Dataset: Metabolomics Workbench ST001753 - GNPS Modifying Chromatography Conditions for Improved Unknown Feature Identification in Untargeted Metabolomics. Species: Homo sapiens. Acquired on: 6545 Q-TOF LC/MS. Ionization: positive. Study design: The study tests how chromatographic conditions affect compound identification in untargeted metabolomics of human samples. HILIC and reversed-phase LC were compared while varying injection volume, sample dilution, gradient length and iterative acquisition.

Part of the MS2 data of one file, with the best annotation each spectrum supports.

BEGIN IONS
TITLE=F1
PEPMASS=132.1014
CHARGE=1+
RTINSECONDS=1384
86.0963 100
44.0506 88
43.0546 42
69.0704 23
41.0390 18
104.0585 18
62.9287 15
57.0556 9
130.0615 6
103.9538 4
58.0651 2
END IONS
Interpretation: Formula C6H13NO2, ion [M+H]+. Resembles Leucine (CC(C)CC(N)C(=O)O) but not peak for peak; possibly an isomer. Could also be Norleucine (CCCCC(N)C(=O)O). Class: Organic acids and derivatives > Carboxylic acids and derivatives.
Annotated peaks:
m/z 86.0963 C5H12N+ (loss of CH2O2)
m/z 69.0704 C5H9+ (loss of CH5NO2)
m/z 44.0506 C2H6N+ (loss of C4H8O2)
m/z 43.0546 C3H7+ (loss of C3H7NO2)
m/z 41.0390 C3H5+ (loss of C3H9NO2)

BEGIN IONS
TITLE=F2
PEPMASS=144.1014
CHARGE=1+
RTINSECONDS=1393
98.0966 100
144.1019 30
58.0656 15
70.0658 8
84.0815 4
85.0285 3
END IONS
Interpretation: Composition C7H14NO2+; not identified further. Confidence 1.00.
Annotated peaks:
m/z 144.1019 precursor
m/z 98.0966 C6H12N+ (loss of CH2O2)
m/z 70.0658 C4H8N+ (loss of C3H6O2)
m/z 58.0656 C3H8N+ (loss of C4H6O2)

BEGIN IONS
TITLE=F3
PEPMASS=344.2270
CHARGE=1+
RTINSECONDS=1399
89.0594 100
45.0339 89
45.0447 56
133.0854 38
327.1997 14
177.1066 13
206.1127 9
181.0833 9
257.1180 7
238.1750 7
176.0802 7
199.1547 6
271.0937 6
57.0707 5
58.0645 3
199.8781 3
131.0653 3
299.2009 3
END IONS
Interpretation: Best structure, with high confidence: heptaethylene glycol, OCCOCCOCCOCCOCCOCCOCCO (C14H30O8, [M+NH4]+). Class: Organooxygen compounds. Confidence 0.96.
Ranked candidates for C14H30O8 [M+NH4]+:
heptaethylene glycol, OCCOCCOCCOCCOCCOCCOCCO, p=0.96
not listed, p=0.04
Annotated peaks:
m/z 327.1997 C14H31O8+ (loss of NH3)
m/z 133.0854 C6H13O3+ (*CCOCCOCCO)
m/z 89.0594 C4H9O2+ (*CCOCCO)
m/z 57.0707 C4H9+
m/z 45.0339 C2H5O+

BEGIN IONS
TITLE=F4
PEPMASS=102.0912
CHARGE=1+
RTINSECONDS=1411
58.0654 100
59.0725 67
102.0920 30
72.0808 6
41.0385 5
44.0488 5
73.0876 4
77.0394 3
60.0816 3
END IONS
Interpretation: Best structure, with high confidence: Glycine betaine aldehyde, C[N+](C)(C)CC=O (C5H12NO, [M]+). Confidence 0.94.
Ranked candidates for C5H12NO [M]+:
Glycine betaine aldehyde, C[N+](C)(C)CC=O, p=0.94
not listed, p=0.06
Annotated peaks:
m/z 102.0920 precursor
m/z 72.0808 C4H10N+ (loss of CH2O)
m/z 58.0654 C3H8N+ dimethyliminium
m/z 44.0488 C2H6N+ (loss of C3H6O)
m/z 41.0385 C3H5+ (loss of C2H7NO)

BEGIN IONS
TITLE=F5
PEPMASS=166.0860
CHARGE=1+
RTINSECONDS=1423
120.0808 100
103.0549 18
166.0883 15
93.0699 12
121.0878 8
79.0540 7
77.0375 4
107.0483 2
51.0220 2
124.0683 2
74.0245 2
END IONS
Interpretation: [M+H]+ of Phenylalanine (C9H11NO2); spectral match. NC(Cc1ccccc1)C(=O)O. Class: Carboxylic acids and derivatives.
Annotated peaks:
m/z 120.0808 C8H10N+ phenylalanine immonium
m/z 107.0483 C7H7O+ (loss of C2H5NO)
m/z 103.0549 C8H7+ (loss of CH5NO2)
m/z 93.0699 C7H9+ (*Cc1ccccc1)
m/z 79.0540 C6H7+ (*c1ccccc1)
m/z 77.0375 C6H5+ phenyl

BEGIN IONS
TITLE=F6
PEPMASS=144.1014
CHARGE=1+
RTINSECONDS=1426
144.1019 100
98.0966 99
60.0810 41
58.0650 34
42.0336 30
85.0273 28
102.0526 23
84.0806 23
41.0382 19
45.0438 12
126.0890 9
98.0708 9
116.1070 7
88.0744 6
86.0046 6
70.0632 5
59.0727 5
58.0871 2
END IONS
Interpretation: Composition C7H14NO2+; not identified further. Confidence 0.99.
Annotated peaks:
m/z 144.1019 precursor
m/z 116.1070 C6H14NO+ (loss of CO)
m/z 98.0966 C6H12N+ (loss of CH2O2)
m/z 88.0744 C4H10NO+ (loss of C3H4O)
m/z 85.0273 C4H5O2+ (loss of C3H9N)
m/z 84.0806 C5H10N+ (loss of C2H4O2)
m/z 60.0810 C3H10N+ (loss of C4H4O2)
m/z 58.0650 C3H8N+ (loss of C4H6O2)
m/z 42.0336 C2H4N+
m/z 41.0382 C3H5+

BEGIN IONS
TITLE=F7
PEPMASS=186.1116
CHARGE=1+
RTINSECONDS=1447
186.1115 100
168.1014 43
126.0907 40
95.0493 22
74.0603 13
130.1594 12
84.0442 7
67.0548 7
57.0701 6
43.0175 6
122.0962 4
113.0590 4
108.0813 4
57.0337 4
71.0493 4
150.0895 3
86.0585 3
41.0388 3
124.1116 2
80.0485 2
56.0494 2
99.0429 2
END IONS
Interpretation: Composition C9H16NO3+; not identified further. Confidence 1.00.
Annotated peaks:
m/z 186.1115 precursor
m/z 168.1014 C9H14NO2+ (loss of H2O)
m/z 126.0907 C7H12NO+ (loss of C2H4O2)
m/z 124.1116 C8H14N+ (loss of CH2O3)
m/z 122.0962 C8H12N+ (loss of CH2O2 + H2O)
m/z 113.0590 C6H9O2+ (loss of C3H7NO)
m/z 108.0813 C7H10N+ (loss of C2H6O3)
m/z 95.0493 C6H7O+ (loss of C3H9NO2)
m/z 86.0585 C4H8NO+
m/z 84.0442 C4H6NO+
m/z 80.0485 C5H6N+
m/z 74.0603 C3H8NO+
m/z 71.0493 C4H7O+
m/z 67.0548 C5H7+
m/z 57.0701 C4H9+
m/z 57.0337 C3H5O+
m/z 56.0494 C3H6N+
m/z 43.0175 C2H3O+
m/z 41.0388 C3H5+

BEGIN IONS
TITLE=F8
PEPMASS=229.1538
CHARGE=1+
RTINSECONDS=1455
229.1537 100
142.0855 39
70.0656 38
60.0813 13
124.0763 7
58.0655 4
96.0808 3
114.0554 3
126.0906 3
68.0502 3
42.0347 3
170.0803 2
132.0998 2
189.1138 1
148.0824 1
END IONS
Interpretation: Composition C11H21N2O3+; not identified further. Class: Carboxylic acids and derivatives. Confidence 0.99.
Ranked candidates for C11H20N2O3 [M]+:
Tmap, CC(C(=O)N1CCCC1C(=O)[O-])[N+](C)(C)C, p=0.30
not listed, p=0.70
Annotated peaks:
m/z 229.1537 precursor
m/z 170.0803 C8H12NO3+ (loss of C3H9N)
m/z 142.0855 C7H12NO2+ (loss of C4H9NO)
m/z 126.0906 C7H12NO+
m/z 124.0763 C7H10NO+
m/z 114.0554 C5H8NO2+
m/z 96.0808 C6H10N+
m/z 70.0656 C4H8N+
m/z 68.0502 C4H6N+
m/z 60.0813 C3H10N+
m/z 58.0655 C3H8N+
m/z 42.0347 C2H4N+

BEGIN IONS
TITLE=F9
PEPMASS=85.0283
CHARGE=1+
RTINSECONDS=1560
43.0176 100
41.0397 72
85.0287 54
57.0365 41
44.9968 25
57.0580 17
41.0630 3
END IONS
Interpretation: Composition C4H5O2+; not identified further. Possibly formed in the source. Confidence 0.99.
Annotated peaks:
m/z 85.0287 precursor
m/z 44.9968 CHO2+ (loss of C3H4)
m/z 43.0176 C2H3O+ (loss of C2H2O)
m/z 41.0397 C3H5+ (loss of CO2)

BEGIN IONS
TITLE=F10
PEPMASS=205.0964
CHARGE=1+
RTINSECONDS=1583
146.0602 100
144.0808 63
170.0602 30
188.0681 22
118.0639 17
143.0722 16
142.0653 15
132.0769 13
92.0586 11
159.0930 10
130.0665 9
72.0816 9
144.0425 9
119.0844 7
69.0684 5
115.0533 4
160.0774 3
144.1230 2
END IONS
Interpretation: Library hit: Tryptophan; C11H12N2O2; [M+H]+; NC(Cc1c[nH]c2ccccc12)C(=O)O. Compound class: Organoheterocyclic compounds / Indoles and derivatives.
Annotated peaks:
m/z 170.0602 C11H8NO+ (loss of H2O + NH3)
m/z 159.0930 C10H11N2+ tryptophan immonium
m/z 146.0602 C9H8NO+ (loss of C2H5NO)
m/z 144.0808 C10H10N+ (loss of CH3NO2)
m/z 142.0653 C10H8N+ (loss of CH5NO2)
m/z 130.0665 C9H8N+ indolylmethyl (quinolinium)
m/z 118.0639 C8H8N+ (*c1c[nH]c2ccccc12)

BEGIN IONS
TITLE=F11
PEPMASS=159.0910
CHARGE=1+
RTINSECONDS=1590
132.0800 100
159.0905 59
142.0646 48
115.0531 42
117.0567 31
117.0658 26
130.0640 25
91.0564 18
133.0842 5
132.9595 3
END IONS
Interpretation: Ion C10H11N2+, likely [M+H]+ of C10H10N2; structure open. Confidence 0.78.
Ranked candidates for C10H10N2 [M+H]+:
1,2,3,4-tetrahydropyrrolo[2,3-b]indole, c1ccc2c3c([nH]c2c1)NCC3, p=0.14
not listed, p=0.86
Annotated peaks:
m/z 159.0905 precursor
m/z 142.0646 C10H8N+ (loss of NH3)
m/z 132.0800 C9H10N+ (loss of HCN)
m/z 130.0640 C9H8N+ (loss of CH3N)
m/z 115.0531 C9H7+ (loss of CH4N2)

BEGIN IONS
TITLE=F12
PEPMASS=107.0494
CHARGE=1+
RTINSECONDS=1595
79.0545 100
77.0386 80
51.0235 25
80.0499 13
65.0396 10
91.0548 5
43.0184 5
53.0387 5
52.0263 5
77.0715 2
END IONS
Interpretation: Composition C7H7O+; not identified further. Confidence 1.00.
Annotated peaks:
m/z 79.0545 C6H7+ (loss of CO)
m/z 77.0386 C6H5+ (loss of CH2O)
m/z 65.0396 C5H5+ (loss of C2H2O)
m/z 53.0387 C4H5+ (loss of C3H2O)
m/z 51.0235 C4H3+ (loss of C3H4O)
m/z 43.0184 C2H3O+ (loss of C5H4)

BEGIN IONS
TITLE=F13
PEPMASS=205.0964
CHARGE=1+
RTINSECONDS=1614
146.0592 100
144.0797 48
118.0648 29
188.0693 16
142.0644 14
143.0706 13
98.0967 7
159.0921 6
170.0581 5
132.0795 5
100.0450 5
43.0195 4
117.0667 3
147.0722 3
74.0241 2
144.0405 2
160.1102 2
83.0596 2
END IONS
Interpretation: Tryptophan, C11H12N2O2, [M+H]+, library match (level 2). SMILES NC(Cc1c[nH]c2ccccc12)C(=O)O. (Organoheterocyclic compounds / Indoles and derivatives).
Annotated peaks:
m/z 188.0693 C11H10NO2+ (loss of NH3)
m/z 170.0581 C11H8NO+ (loss of H2O + NH3)
m/z 159.0921 C10H11N2+ tryptophan immonium
m/z 146.0592 C9H8NO+ (loss of C2H5NO)
m/z 144.0797 C10H10N+ (loss of CH3NO2)
m/z 142.0644 C10H8N+ (loss of CH5NO2)
m/z 132.0795 C9H10N+ (*Cc1c[nH]c2ccccc12)
m/z 118.0648 C8H8N+ (*c1c[nH]c2ccccc12)
m/z 117.0667 C4H9N2O2+ (loss of C7H4)
m/z 74.0241 C2H4NO2+

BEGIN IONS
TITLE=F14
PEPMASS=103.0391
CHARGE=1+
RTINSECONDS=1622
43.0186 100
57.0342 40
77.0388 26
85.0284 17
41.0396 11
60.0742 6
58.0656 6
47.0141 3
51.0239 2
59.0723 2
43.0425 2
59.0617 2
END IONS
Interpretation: Composition C4H7O3+; not identified further. Confidence 1.00.
Annotated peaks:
m/z 85.0284 C4H5O2+ (loss of H2O)
m/z 57.0342 C3H5O+ (loss of CH2O2)
m/z 43.0186 C2H3O+ (loss of C2H4O2)
m/z 41.0396 C3H5+ (loss of CH2O3)

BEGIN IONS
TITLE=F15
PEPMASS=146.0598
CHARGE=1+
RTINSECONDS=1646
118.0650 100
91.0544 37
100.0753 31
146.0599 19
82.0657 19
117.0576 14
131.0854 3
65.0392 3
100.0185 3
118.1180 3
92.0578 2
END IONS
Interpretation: Composition C9H8NO+; not identified further. Possibly formed in the source. Confidence 1.00.
Annotated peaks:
m/z 146.0599 precursor
m/z 118.0650 C8H8N+ (loss of CO)
m/z 91.0544 C7H7+ (loss of C2HNO)

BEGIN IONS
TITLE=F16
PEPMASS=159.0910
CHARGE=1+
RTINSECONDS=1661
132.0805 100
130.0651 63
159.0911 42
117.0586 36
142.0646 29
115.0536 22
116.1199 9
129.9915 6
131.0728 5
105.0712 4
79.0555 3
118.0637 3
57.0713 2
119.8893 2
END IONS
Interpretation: Ion C10H11N2+, likely [M+H]+ of C10H10N2; structure open. Confidence 0.80.
Ranked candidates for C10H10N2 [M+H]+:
1,2,3,4-tetrahydropyrrolo[2,3-b]indole, c1ccc2c3c([nH]c2c1)NCC3, p=0.15
not listed, p=0.85
Annotated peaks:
m/z 159.0911 precursor
m/z 142.0646 C10H8N+ (loss of NH3)
m/z 132.0805 C9H10N+ (loss of HCN)
m/z 130.0651 C9H8N+ (loss of CH3N)
m/z 115.0536 C9H7+ (loss of CH4N2)

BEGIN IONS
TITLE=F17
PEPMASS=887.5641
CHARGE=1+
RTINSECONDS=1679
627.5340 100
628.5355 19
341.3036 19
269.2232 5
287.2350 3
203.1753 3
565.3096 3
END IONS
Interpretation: Ion C47H84O13P+, likely [M+H]+ of C47H83O13P; structure open. Class: Glycerophospholipids. Confidence 0.96.
Annotated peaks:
m/z 627.5340 C41H71O4+
m/z 341.3036 C21H41O3+

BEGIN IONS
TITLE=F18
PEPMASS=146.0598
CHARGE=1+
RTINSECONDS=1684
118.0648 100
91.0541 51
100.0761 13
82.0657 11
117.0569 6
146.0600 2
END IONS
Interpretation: Composition C9H8NO+; not identified further. Possibly formed in the source. Confidence 1.00.
Annotated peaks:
m/z 146.0600 precursor
m/z 118.0648 C8H8N+ (loss of CO)
m/z 91.0541 C7H7+ (loss of C2HNO)

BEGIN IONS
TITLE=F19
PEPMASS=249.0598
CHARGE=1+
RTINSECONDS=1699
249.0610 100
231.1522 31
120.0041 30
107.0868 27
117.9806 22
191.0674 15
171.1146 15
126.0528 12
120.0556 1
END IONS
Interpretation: Unknown.

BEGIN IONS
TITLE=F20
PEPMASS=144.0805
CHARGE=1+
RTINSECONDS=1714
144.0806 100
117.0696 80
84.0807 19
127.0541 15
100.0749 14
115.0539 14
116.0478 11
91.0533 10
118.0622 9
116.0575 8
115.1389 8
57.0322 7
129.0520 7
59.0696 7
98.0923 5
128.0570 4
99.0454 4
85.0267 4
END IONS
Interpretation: Composition C10H10N+; not identified further. Possibly formed in the source. Confidence 0.99.
Annotated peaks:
m/z 144.0806 precursor
m/z 127.0541 C10H7+ (loss of NH3)
m/z 117.0696 C9H9+ (loss of HCN)
m/z 116.0478 C8H6N+ (loss of C2H4)
m/z 115.0539 C9H7+ (loss of CH3N)
m/z 91.0533 C7H7+ (loss of C3H3N)
